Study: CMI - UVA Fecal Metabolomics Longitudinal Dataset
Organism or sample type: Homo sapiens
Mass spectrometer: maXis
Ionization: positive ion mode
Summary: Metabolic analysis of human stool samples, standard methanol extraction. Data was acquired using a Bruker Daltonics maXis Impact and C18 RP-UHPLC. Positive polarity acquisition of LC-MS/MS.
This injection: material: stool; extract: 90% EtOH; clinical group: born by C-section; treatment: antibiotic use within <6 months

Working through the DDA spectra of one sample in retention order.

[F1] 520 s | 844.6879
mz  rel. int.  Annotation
210.9203  8.1
236.9609  8.1
246.9174  9.1
262.2539  37.0
280.2631  20.8  C18H34NO+
281.2680  10.3
282.2738  7.9
298.2832  9.7
299.2760  6.5
629.6149  6.7
664.6312  38.0
665.6337  7.0
666.6289  6.9
675.9776  11.4
682.6351  100.0  C42H84NO5+
683.6390  52.5
684.6487  13.1  C42H86NO5+
807.9980  47.0
841.5850  8.0
841.9183  10.6
842.2503  7.4
842.7019  14.0
Annotation: Ion C48H94NO10+, likely [M+H]+ of C48H93NO10; structure open. (p = 0.91)

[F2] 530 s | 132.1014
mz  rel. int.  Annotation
75.1006  8.6
86.0419  8.4
86.0958  100.0  C5H12N+ (CH2O2 lost)
92.9014  6.7
97.0090  3.9
98.0073  6.9
98.9573  4.0
101.0790  3.9
107.0115  4.9
109.0206  12.8
115.9632  12.1
119.9696  4.9
120.0254  8.4
121.9537  5.6
122.9662  4.0
Annotation: Ion C6H14NO2+, likely [M+H]+ of C6H13NO2; structure open. Likely class: Carboxylic acids and derivatives. (p = 0.94).
Chance of each structure for C6H13NO2 [M+H]+: 0.50 Leucine, CC(C)CC(N)C(=O)O; 0.07 Isoleucine, CCC(C)C(N)C(=O)O; 0.43 not listed

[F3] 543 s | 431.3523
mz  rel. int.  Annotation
81.0685  8.5
85.1013  12.2  C6H13+
121.1047  7.3
127.1453  6.6
149.0573  7.5
151.0749  12.7  C9H11O2+
165.0521  12.7
165.0884  14.5
165.1620  6.7
167.0697  100.0  C9H11O3+
168.0741  9.6
177.0884  12.0
179.1044  10.3
189.0968  7.4
193.0839  18.1  C11H13O3+
203.1085  7.3
207.1001  22.6  C12H15O3+
208.1034  7.5
217.1264  8.7
404.3612  7.1
429.3717  10.3
431.3513  91.9  C28H47O3+ (precursor)
Annotation: The ion is C28H47O3+. (p = 0.94)
